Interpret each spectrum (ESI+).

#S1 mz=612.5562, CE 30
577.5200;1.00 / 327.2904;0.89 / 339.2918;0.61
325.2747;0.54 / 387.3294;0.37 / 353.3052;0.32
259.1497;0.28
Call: Fragments are those of a diacylglycerol. Mass fits DG 34:1, C37H70O5, as [M+NH4]+. RT = 1022 s

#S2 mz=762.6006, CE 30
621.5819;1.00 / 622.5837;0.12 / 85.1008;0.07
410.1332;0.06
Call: Fragments: 621.5819 C40H77O4+, 85.1008 C6H13+. Ion formula C42H85NO8P+; adduct and structure open. Class: Glycerophospholipids. RT = 1051 s

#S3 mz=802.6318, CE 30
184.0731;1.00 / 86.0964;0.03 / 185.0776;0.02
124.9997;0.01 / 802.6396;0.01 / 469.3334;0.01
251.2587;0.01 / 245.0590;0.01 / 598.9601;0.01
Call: [M+H]+ of PC 37:1, C45H88NO8P (rule-based lipid annotation). Only the total of carbons and double bonds is known. RT = 991 s

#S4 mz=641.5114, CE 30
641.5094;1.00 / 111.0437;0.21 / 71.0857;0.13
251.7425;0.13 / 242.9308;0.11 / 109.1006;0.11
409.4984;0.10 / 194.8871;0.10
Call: Tentative composition C39H70NaO5+. RT = 960 s

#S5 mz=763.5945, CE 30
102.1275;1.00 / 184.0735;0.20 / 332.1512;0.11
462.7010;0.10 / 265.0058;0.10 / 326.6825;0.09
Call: Not annotated. RT = 1009 s

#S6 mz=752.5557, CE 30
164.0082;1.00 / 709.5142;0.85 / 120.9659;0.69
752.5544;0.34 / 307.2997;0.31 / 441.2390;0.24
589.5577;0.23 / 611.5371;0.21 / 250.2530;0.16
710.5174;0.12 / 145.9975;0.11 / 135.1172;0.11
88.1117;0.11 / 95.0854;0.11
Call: Ion formula C41H80NNaO7P+; adduct and structure open. This ion alone may not settle the call. RT = 992 s

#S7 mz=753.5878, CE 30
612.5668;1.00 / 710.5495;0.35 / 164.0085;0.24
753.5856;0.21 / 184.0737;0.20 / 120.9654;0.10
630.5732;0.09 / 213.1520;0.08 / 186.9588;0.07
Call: Fragments: 612.5668 C39H75NNaO2+, 164.0085 C2H8NNaO4P+. Ion formula C41H83N2NaO6P+; adduct and structure open. Class: Organic phosphoric acids and derivatives. RT = 976 s

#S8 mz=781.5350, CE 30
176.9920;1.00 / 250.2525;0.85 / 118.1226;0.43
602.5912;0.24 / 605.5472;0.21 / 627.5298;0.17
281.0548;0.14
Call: Ion formula C42H79NaO9P+; adduct and structure open. This ion alone may not settle the call. RT = 1006 s

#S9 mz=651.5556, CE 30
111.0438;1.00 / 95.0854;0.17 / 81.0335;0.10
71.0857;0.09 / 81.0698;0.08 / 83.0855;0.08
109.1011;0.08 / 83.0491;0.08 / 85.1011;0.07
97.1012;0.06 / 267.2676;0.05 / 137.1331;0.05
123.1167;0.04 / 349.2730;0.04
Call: Ion formula C40H75O6+; adduct and structure open. RT = 1035 s

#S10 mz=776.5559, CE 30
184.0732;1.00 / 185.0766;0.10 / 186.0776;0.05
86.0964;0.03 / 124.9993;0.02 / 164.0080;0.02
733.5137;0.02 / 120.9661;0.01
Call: Ion formula C43H80NNaO7P+; adduct and structure open. Class: Glycerophospholipids. This ion alone may not settle the call. RT = 954 s

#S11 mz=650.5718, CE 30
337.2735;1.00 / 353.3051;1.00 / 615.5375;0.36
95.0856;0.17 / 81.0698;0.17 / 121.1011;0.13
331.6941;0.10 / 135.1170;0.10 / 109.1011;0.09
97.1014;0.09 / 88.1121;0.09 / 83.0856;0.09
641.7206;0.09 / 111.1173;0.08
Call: C40H76NO5+; most likely C40H72O5 as [M+NH4]+. No structure assigned. Class: Glycerolipids. RT = 1016 s

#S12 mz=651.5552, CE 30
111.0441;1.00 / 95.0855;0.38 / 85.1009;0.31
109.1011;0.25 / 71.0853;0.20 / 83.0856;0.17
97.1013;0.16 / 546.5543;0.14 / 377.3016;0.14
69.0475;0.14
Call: Ion formula C40H75O6+; adduct and structure open. RT = 1055 s

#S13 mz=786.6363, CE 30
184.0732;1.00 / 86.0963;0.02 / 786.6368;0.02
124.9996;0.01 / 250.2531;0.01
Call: C45H89NO7P+; most likely C45H88NO7P as [M+H]+. No structure assigned. RT = 951 s

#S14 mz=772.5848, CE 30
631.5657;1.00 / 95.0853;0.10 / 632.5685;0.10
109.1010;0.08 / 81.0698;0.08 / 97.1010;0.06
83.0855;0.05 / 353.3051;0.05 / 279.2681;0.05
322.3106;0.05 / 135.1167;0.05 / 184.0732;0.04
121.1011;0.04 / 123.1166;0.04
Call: phosphatidylethanolamine; PE 38:2; C43H82NO8P; [M+H]+. Sum composition; the individual chains are not resolved. RT = 979 s

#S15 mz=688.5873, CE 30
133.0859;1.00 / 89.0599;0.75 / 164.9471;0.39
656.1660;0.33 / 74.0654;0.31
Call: Ion formula C43H78NO5+; adduct and structure open. RT = 972 s

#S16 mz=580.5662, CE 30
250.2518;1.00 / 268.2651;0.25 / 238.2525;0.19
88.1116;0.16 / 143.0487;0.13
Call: Ion formula C37H74NO3+; adduct and structure open. RT = 992 s

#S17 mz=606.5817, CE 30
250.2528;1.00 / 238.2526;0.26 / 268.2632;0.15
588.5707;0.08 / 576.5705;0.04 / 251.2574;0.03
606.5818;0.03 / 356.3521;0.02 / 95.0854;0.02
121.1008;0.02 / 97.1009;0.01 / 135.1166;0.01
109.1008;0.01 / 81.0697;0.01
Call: Fragments: 588.5707 C39H74NO2+, 268.2632 C17H34NO+, 250.2528 C17H32N+, 238.2526 C16H32N+. Lipid Cer 39:2;O2 (C39H75NO3, [M+H]+); chains and positions are not fixed. RT = 1036 s

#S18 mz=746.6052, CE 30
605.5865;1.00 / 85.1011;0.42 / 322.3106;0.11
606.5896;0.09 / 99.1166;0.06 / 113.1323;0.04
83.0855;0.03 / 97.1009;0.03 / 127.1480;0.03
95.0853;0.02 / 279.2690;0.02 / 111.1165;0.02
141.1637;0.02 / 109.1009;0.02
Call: C42H85NO7P+; most likely C42H84NO7P as [M+H]+. No structure assigned. Class: Glycerophospholipids. RT = 1057 s

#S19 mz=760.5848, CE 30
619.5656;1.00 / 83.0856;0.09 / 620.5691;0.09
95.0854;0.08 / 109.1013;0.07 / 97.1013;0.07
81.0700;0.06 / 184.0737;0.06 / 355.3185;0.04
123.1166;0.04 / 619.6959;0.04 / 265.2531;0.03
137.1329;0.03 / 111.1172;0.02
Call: Ion formula C42H83NO8P+; adduct and structure open. Class: Glycerophospholipids. RT = 973 s

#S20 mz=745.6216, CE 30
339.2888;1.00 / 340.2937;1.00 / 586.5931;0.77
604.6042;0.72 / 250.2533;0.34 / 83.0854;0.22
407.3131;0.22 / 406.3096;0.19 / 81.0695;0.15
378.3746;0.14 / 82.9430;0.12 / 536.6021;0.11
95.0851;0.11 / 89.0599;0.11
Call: C42H86N2O6P+; most likely C42H85N2O6P as [M+H]+. No structure assigned. Class: Organic phosphoric acids and derivatives. RT = 1018 s

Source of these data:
Source: Caenorhabditis elegans
Acquired on: Thermo Orbitrap ID-X Tribrid
Sample: material: whole worms (day 1 adults); medium: NGM plates with OP50, 51 mM NaCl; genotype: osm-8(dr170) mutant; time: day 1 adult; method: positive mode lipidomics, C18; sample source: C.Elegans tissue
Title: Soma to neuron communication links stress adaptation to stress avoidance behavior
